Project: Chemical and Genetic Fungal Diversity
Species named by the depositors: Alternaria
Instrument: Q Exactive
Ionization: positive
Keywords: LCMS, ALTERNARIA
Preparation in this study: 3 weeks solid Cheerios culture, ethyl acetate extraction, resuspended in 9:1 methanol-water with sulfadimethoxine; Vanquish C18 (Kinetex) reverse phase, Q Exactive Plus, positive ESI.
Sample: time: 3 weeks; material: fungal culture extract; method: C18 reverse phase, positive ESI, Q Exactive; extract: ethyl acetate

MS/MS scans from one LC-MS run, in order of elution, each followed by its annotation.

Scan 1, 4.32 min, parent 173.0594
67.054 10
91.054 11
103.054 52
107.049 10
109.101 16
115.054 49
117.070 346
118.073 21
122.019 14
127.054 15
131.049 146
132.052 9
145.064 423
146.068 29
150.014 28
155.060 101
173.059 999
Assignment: The ion is C11H9O2+.
Fragment ions: 103.054: C8H7+ loss of C3H2O2; 115.054: C9H7+ loss of C2H2O2; 117.070: C9H9+ loss of C2O2; 131.049: C9H7O+ loss of C2H2O; 145.064: C10H9O+ loss of CO; 173.059: C11H9O2+ (precursor)

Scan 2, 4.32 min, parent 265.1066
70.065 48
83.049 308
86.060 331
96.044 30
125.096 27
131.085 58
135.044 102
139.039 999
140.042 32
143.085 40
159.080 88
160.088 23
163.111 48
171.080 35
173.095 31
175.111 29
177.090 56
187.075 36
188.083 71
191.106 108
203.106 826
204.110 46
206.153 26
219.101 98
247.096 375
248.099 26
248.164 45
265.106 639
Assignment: Likely formula C14H16O5 ([M+H]+, ion C14H17O5+).
Fragment ions: 83.049: C5H7O+; 131.085: C10H11+; 135.044: C8H7O2+; 139.039: C7H7O3+; 143.085: C11H11+; 159.080: C11H11O+; 163.111: C11H15O+; 177.090: C11H13O2+ loss of C3H4O3; 191.106: C12H15O2+ loss of C2H2O3; 203.106: C13H15O2+ loss of CH2O3; 219.101: C13H15O3+ loss of CH2O2; 247.096: C14H15O4+ loss of H2O; 265.106: C14H17O5+ (precursor)
Ranked candidates for C14H16O5 [M+H]+: Infectopyrone, COc1cc(C(C)=CC(C)=CC(=O)O)oc(=O)c1C (0.24); COc1cc(C(C)C2OC(=O)C=C2C)oc(=O)c1C (0.09); not listed (0.67)

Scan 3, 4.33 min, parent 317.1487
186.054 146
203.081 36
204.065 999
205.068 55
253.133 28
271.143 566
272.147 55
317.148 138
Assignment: Likely formula C17H20N2O4 ([M+H]+, ion C17H21N2O4+). Class: Carboxylic acids and derivatives.
Fragment ions: 186.054: C11H8NO2+; 204.065: C11H10NO3+; 271.143: C16H19N2O2+ loss of CH2O2; 317.148: C17H21N2O4+ (precursor)

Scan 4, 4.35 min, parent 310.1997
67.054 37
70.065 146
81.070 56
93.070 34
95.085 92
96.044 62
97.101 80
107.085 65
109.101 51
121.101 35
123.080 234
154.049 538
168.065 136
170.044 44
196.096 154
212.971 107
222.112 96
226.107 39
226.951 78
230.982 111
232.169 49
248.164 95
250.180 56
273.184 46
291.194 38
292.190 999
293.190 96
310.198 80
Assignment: The ion is C17H28NO4+.
Fragment ions: 70.065: C4H8N+; 81.070: C6H9+; 95.085: C7H11+; 96.044: C5H6NO+; 97.101: C7H13+; 107.085: C8H11+; 109.101: C8H13+; 123.080: C8H11O+; 154.049: C7H8NO3+; 168.065: C8H10NO3+; 170.044: C7H8NO4+; 196.096: C10H14NO3+; 222.112: C12H16NO3+ loss of C5H12O; 232.169: C15H22NO+ loss of C2H6O3; 248.164: C15H22NO2+ loss of C2H6O2; 250.180: C15H24NO2+ loss of C2H4O2; 292.190: C17H26NO3+ loss of H2O; 310.198: C17H28NO4+ (precursor)

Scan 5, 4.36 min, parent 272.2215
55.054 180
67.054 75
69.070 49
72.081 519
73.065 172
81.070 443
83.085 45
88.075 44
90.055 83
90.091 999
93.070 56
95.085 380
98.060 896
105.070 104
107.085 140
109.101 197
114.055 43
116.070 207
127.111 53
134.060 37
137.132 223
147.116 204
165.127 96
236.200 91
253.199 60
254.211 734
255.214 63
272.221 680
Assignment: Likely formula C15H29NO3 ([M+H]+, ion C15H30NO3+).
Fragment ions: 55.054: C4H7+; 67.054: C5H7+; 69.070: C5H9+; 72.081: C4H10N+; 73.065: C4H9O+; 81.070: C6H9+; 83.085: C6H11+; 88.075: C4H10NO+; 90.055: C3H8NO2+; 90.091: C4H12NO+; 93.070: C7H9+; 95.085: C7H11+; 98.060: C5H8NO+; 105.070: C8H9+; 107.085: C8H11+; 109.101: C8H13+; 114.055: C5H8NO2+; 116.070: C5H10NO2+; 127.111: C8H15O+; 137.132: C10H17+; 147.116: C11H15+; 236.200: C15H26NO+ loss of 2 H2O; 254.211: C15H28NO2+ loss of H2O; 272.221: C15H30NO3+ (precursor)

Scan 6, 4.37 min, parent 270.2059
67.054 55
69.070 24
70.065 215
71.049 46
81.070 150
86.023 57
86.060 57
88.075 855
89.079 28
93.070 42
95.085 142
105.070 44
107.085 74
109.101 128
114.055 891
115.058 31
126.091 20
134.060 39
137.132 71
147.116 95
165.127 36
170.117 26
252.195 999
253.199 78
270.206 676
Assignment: Likely formula C15H27NO3 ([M+H]+, ion C15H28NO3+). Class: Pyrrolidines.
Fragment ions: 67.054: C5H7+; 70.065: C4H8N+; 71.049: C4H7O+; 81.070: C6H9+; 86.023: C3H4NO2+; 86.060: C4H8NO+; 88.075: C4H10NO+; 93.070: C7H9+; 95.085: C7H11+; 105.070: C8H9+; 107.085: C8H11+; 109.101: C8H13+; 114.055: C5H8NO2+; 137.132: C10H17+; 147.116: C11H15+; 252.195: C15H26NO2+ loss of H2O; 270.206: C15H28NO3+ (precursor)

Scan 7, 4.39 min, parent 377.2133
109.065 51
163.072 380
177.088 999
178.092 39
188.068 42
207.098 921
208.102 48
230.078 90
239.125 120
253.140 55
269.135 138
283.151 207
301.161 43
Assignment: C14H28N6O6, [M+H]+, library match (level 2). SMILES COCN(CO)c1nc(N(COC)COC)nc(N(COC)COC)n1.
Fragment ions: 109.065: C7H9O+; 163.072: C6H7N6+; 177.088: C7H9N6+; 207.098: C8H11N6O+; 283.151: C11H19N6O3+ loss of C3H10O3; 301.161: C11H21N6O4+ loss of C3H8O2

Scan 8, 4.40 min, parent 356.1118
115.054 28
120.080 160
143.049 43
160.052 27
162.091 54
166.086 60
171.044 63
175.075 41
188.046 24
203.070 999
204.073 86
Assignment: Likely formula C19H17NO6 ([M+H]+, ion C19H18NO6+). Class: Benzene and substituted derivatives.
Fragment ions: 120.080: C8H10N+; 143.049: C10H7O+; 162.091: C10H12NO+; 166.086: C9H12NO2+; 171.044: C11H7O2+; 175.075: C11H11O2+; 203.070: C12H11O3+
Ranked candidates for C19H17NO6 [M+H]+: COc1cc(C=CC=CC(=O)Nc2ccc(O)cc2C(=O)O)ccc1O (0.30); not listed (0.70)

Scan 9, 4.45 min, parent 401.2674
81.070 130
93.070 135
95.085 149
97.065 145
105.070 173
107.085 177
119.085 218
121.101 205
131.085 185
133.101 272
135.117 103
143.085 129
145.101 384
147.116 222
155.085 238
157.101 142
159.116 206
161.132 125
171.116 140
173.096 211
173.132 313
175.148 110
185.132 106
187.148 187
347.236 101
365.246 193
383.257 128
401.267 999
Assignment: Likely formula C25H36O4 ([M+H]+, ion C25H37O4+).
Fragment ions: 81.070: C6H9+; 93.070: C7H9+; 95.085: C7H11+; 97.065: C6H9O+; 105.070: C8H9+; 107.085: C8H11+; 119.085: C9H11+; 121.101: C9H13+; 131.085: C10H11+; 133.101: C10H13+; 135.117: C10H15+; 143.085: C11H11+; 145.101: C11H13+; 147.116: C11H15+; 155.085: C12H11+; 157.101: C12H13+; 159.116: C12H15+; 161.132: C12H17+; 171.116: C13H15+; 173.096: C12H13O+; 173.132: C13H17+; 175.148: C13H19+; 185.132: C14H17+; 187.148: C14H19+; 347.236: C25H31O+ loss of 3 H2O; 365.246: C25H33O2+ loss of 2 H2O; 383.257: C25H35O3+ loss of H2O; 401.267: C25H37O4+ (precursor)
Ranked candidates for C25H36O4 [M+H]+: Neocyclocitrinol C, CC(=CC(O)C(C)O)C1CCC2C3=CC(=O)C4CC(=CCC(O)C4)C3CCC12C (0.33); Cyclocitrinol, CC(O)C=CC(C)(O)C1CCC2C3=CC(=O)C4CC(=CCC(O)C4)C3CCC21C (0.11); Isocyclocitrinol B, CC=CC(O)C(C)(O)C1CCC2C3=CC(=O)C4CC(=CCC(O)C4)C3CCC21C (0.10); not listed (0.46)

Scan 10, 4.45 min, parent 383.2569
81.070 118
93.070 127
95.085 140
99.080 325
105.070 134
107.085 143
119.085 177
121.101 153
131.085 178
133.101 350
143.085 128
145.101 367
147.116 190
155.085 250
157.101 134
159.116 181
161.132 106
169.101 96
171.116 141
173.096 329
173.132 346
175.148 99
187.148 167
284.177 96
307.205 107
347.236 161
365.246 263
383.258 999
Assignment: The ion is C25H35O3+.
Fragment ions: 81.070: C6H9+; 93.070: C7H9+; 95.085: C7H11+; 99.080: C6H11O+; 105.070: C8H9+; 107.085: C8H11+; 119.085: C9H11+; 121.101: C9H13+; 131.085: C10H11+; 133.101: C10H13+; 143.085: C11H11+; 145.101: C11H13+; 147.116: C11H15+; 155.085: C12H11+; 157.101: C12H13+; 159.116: C12H15+; 161.132: C12H17+; 169.101: C13H13+; 171.116: C13H15+; 173.096: C12H13O+; 173.132: C13H17+; 175.148: C13H19+; 187.148: C14H19+; 284.177: C19H24O2+•; 307.205: C22H27O+ loss of C3H8O2; 347.236: C25H31O+ loss of 2 H2O; 365.246: C25H33O2+ loss of H2O; 383.258: C25H35O3+ (precursor)

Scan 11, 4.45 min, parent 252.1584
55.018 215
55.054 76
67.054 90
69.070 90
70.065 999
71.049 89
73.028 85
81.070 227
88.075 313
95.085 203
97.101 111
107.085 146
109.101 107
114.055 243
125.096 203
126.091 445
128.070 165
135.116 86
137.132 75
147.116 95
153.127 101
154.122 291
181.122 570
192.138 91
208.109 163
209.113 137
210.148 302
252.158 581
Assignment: The ion is C14H22NO3+.
Fragment ions: 55.018: C3H3O+; 55.054: C4H7+; 67.054: C5H7+; 69.070: C5H9+; 70.065: C4H8N+; 71.049: C4H7O+; 73.028: C3H5O2+; 81.070: C6H9+; 88.075: C4H10NO+; 95.085: C7H11+; 97.101: C7H13+; 107.085: C8H11+; 109.101: C8H13+; 114.055: C5H8NO2+; 125.096: C8H13O+; 126.091: C7H12NO+; 128.070: C6H10NO2+; 135.116: C10H15+; 137.132: C10H17+; 147.116: C11H15+; 153.127: C10H17O+ loss of C4H5NO2; 154.122: C9H16NO+ loss of C5H6O2; 181.122: C11H17O2+ loss of C3H5NO; 192.138: C12H18NO+ loss of C2H4O2; 208.109: C12H16O3+•; 210.148: C12H20NO2+ loss of C2H2O; 252.158: C14H22NO3+ (precursor)

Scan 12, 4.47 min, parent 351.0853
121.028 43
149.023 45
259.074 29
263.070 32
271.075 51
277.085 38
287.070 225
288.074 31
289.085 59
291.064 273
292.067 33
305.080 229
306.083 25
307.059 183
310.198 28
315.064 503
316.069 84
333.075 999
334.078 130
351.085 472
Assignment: The ion is C20H15O6+.
Fragment ions: 121.028: C7H5O2+; 149.023: C8H5O3+; 271.075: C19H11O2+ loss of CH4O4; 287.070: C19H11O3+ loss of CH2O2 + H2O; 289.085: C19H13O3+ loss of CH2O3; 291.064: C18H11O4+ loss of C2H4O2; 305.080: C19H13O4+ loss of CH2O2; 307.059: C18H11O5+ loss of C2H4O; 315.064: C20H11O4+ loss of 2 H2O; 333.075: C20H13O5+ loss of H2O; 351.085: C20H15O6+ (precursor)

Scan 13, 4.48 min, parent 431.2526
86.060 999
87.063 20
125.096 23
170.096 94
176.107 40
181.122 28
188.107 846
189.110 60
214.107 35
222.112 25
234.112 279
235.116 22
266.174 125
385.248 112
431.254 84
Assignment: Likely formula C24H34N2O5 ([M+H]+, ion C24H35N2O5+). Class: Carboxylic acids and derivatives.
Fragment ions: 86.060: C4H8NO+; 170.096: C12H12N+; 188.107: C12H14NO+; 234.112: C13H16NO3+; 266.174: C15H24NO3+; 385.248: C23H33N2O3+ loss of CH2O2; 431.254: C24H35N2O5+ (precursor)

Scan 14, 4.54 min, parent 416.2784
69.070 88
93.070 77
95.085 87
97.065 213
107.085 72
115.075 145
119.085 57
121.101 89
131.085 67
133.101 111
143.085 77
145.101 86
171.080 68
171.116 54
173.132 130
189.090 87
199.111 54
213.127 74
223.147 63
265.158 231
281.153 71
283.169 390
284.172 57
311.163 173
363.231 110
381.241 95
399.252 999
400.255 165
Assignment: The ion is C25H38NO4+.
Fragment ions: 69.070: C5H9+; 93.070: C7H9+; 95.085: C7H11+; 97.065: C6H9O+; 107.085: C8H11+; 115.075: C6H11O2+; 119.085: C9H11+; 121.101: C9H13+; 131.085: C10H11+; 133.101: C10H13+; 143.085: C11H11+; 145.101: C11H13+; 171.080: C12H11O+; 171.116: C13H15+; 173.132: C13H17+; 189.090: C12H13O2+; 199.111: C14H15O+; 213.127: C15H17O+; 223.147: C17H19+; 283.169: C19H23O2+; 363.231: C25H31O2+ loss of 2 H2O + NH3; 381.241: C25H33O3+ loss of H2O + NH3; 399.252: C25H35O4+ loss of NH3

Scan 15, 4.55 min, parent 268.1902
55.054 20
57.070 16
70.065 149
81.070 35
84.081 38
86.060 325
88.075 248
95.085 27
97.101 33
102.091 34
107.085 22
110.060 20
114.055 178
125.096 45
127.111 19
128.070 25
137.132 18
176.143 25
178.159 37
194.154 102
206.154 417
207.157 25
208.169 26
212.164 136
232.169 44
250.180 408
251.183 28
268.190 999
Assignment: The ion is C15H26NO3+.
Fragment ions: 55.054: C4H7+; 70.065: C4H8N+; 81.070: C6H9+; 84.081: C5H10N+; 86.060: C4H8NO+; 88.075: C4H10NO+; 95.085: C7H11+; 97.101: C7H13+; 102.091: C5H12NO+; 107.085: C8H11+; 110.060: C6H8NO+; 114.055: C5H8NO2+; 125.096: C8H13O+; 127.111: C8H15O+; 128.070: C6H10NO2+; 137.132: C10H17+; 176.143: C12H18N+ loss of C3H8O3; 178.159: C12H20N+ loss of C3H6O3; 194.154: C12H20NO+ loss of C3H6O2; 206.154: C13H20NO+ loss of C2H6O2; 208.169: C13H22NO+ loss of C2H4O2; 212.164: C12H22NO2+ loss of C3H4O; 232.169: C15H22NO+ loss of 2 H2O; 250.180: C15H24NO2+ loss of H2O; 268.190: C15H26NO3+ (precursor)

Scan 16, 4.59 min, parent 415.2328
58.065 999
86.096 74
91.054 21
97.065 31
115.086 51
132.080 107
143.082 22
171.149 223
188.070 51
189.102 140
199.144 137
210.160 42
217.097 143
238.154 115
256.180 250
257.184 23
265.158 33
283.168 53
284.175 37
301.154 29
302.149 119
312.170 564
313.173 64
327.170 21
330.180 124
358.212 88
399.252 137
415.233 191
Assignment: Level 3: C22H30N4O4 | [M+H]+ | Tentoxin or isomer | O=C1NC(CC(C)C)C(=O)N(C)C(=Cc2ccccc2)C(=O)NCC(=O)N(C)C1C. (Organic acids and derivatives / Carboxylic acids and derivatives).
Fragment ions: 58.065: C3H8N+; 86.096: C5H12N+; 91.054: C7H7+; 115.086: C5H11N2O+; 132.080: C9H10N+; 143.082: C6H11N2O2+; 171.149: C9H19N2O+; 188.070: C11H10NO2+; 189.102: C11H13N2O+; 199.144: C10H19N2O2+; 210.160: C11H20N3O+; 217.097: C12H13N2O2+; 238.154: C12H20N3O2+; 256.180: C16H22N3+; 284.175: C17H22N3O+; 301.154: C17H21N2O3+; 302.149: C16H20N3O3+; 312.170: C18H22N3O2+; 327.170: C19H23N2O3+ loss of C3H8N2O; 330.180: C18H24N3O3+ loss of C4H7NO; 358.212: C20H28N3O3+ loss of C2H3NO; 415.233: C22H31N4O4+ (precursor)

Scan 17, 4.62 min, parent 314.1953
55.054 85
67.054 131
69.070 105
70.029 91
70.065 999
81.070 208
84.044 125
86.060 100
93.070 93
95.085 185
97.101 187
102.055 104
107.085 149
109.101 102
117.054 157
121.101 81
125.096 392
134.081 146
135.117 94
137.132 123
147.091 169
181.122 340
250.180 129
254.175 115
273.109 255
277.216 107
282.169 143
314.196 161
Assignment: The ion is C16H28NO5+.
Fragment ions: 55.054: C4H7+; 67.054: C5H7+; 69.070: C5H9+; 70.029: C3H4NO+; 70.065: C4H8N+; 81.070: C6H9+; 84.044: C4H6NO+; 86.060: C4H8NO+; 93.070: C7H9+; 95.085: C7H11+; 97.101: C7H13+; 102.055: C4H8NO2+; 107.085: C8H11+; 109.101: C8H13+; 117.054: C5H9O3+; 121.101: C9H13+; 125.096: C8H13O+; 134.081: C5H12NO3+; 135.117: C10H15+; 137.132: C10H17+; 181.122: C11H17O2+; 250.180: C15H24NO2+ loss of CH2O2 + H2O; 254.175: C14H24NO3+ loss of C2H4O2; 282.169: C15H24NO4+ loss of CH4O; 314.196: C16H28NO5+ (precursor)

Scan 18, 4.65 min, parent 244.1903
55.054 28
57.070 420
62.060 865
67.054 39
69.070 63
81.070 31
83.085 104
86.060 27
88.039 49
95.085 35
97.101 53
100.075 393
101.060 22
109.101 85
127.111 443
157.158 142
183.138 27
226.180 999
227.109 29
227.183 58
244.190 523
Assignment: Likely formula C13H25NO3 ([M+H]+, ion C13H26NO3+).
Fragment ions: 57.070: C4H9+; 62.060: C2H8NO+; 69.070: C5H9+; 83.085: C6H11+; 88.039: C3H6NO2+; 97.101: C7H13+; 100.075: C5H10NO+; 109.101: C8H13+; 127.111: C8H15O+; 157.158: C10H21O+ loss of C3H5NO2; 226.180: C13H24NO2+ loss of H2O; 244.190: C13H26NO3+ (precursor)

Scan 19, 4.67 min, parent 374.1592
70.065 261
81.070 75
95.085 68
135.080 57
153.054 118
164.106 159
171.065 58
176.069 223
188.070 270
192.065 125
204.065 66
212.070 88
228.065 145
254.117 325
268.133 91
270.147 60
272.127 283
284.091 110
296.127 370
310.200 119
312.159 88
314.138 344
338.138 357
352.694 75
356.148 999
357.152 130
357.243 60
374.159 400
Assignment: Likely formula C20H23NO6 ([M+H]+, ion C20H24NO6+).
Fragment ions: 70.065: C4H8N+; 81.070: C6H9+; 95.085: C7H11+; 135.080: C9H11O+; 153.054: C8H9O3+; 164.106: C10H14NO+; 171.065: C8H11O4+; 188.070: C11H10NO2+; 192.065: C10H10NO3+; 204.065: C11H10NO3+; 212.070: C13H10NO2+; 228.065: C13H10NO3+; 254.117: C16H16NO2+; 268.133: C17H18NO2+; 272.127: C16H18NO3+; 284.091: C16H14NO4+ loss of C4H10O2; 296.127: C18H18NO3+ loss of C2H6O3; 312.159: C19H22NO3+ loss of CH2O3; 314.138: C18H20NO4+ loss of C2H4O2; 338.138: C20H20NO4+ loss of 2 H2O; 356.148: C20H22NO5+ loss of H2O; 374.159: C20H24NO6+ (precursor)

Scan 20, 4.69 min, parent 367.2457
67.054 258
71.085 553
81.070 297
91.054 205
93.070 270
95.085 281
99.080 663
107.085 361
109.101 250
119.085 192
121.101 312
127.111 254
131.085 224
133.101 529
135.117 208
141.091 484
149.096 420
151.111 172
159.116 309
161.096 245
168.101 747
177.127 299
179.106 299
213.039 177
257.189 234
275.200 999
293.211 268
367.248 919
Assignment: The ion is C21H35O5+.
Fragment ions: 67.054: C5H7+; 71.085: C5H11+; 81.070: C6H9+; 91.054: C7H7+; 93.070: C7H9+; 95.085: C7H11+; 99.080: C6H11O+; 107.085: C8H11+; 109.101: C8H13+; 119.085: C9H11+; 121.101: C9H13+; 127.111: C8H15O+; 131.085: C10H11+; 133.101: C10H13+; 135.117: C10H15+; 141.091: C8H13O2+; 149.096: C10H13O+; 151.111: C10H15O+; 159.116: C12H15+; 161.096: C11H13O+; 177.127: C12H17O+; 179.106: C11H15O2+; 257.189: C18H25O+; 275.200: C18H27O2+ loss of C3H8O3; 293.211: C18H29O3+ loss of C3H6O2; 367.248: C21H35O5+ (precursor)

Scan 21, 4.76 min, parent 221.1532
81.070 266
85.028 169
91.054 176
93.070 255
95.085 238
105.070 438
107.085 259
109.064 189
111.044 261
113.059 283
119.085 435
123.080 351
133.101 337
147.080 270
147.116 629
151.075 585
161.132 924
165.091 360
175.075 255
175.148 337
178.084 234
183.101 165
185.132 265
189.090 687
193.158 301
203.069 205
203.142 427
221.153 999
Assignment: The ion is C14H21O2+.
Fragment ions: 81.070: C6H9+; 85.028: C4H5O2+; 91.054: C7H7+; 93.070: C7H9+; 95.085: C7H11+; 105.070: C8H9+; 107.085: C8H11+; 109.064: C7H9O+; 111.044: C6H7O2+; 113.059: C6H9O2+; 119.085: C9H11+; 123.080: C8H11O+ loss of C6H10O; 133.101: C10H13+ loss of C4H8O2; 147.080: C10H11O+ loss of C4H10O; 147.116: C11H15+ loss of C3H6O2; 151.075: C9H11O2+ loss of C5H10; 161.132: C12H17+ loss of C2H4O2; 165.091: C10H13O2+ loss of C4H8; 175.148: C13H19+ loss of CH2O2; 185.132: C14H17+ loss of 2 H2O; 193.158: C13H21O+ loss of CO; 203.142: C14H19O+ loss of H2O; 221.153: C14H21O2+ (precursor)

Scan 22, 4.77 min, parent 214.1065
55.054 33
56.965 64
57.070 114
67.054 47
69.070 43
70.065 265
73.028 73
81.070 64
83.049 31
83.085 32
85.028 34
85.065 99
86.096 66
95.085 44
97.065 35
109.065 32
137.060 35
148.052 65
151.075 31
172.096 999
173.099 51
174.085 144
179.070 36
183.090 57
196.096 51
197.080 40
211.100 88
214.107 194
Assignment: The ion is C10H16NO4+.
Fragment ions: 57.070: C4H9+; 67.054: C5H7+; 69.070: C5H9+; 70.065: C4H8N+; 73.028: C3H5O2+; 81.070: C6H9+; 85.065: C5H9O+; 86.096: C5H12N+; 95.085: C7H11+; 172.096: C8H14NO3+ loss of C2H2O; 196.096: C10H14NO3+ loss of H2O; 214.107: C10H16NO4+ (precursor)
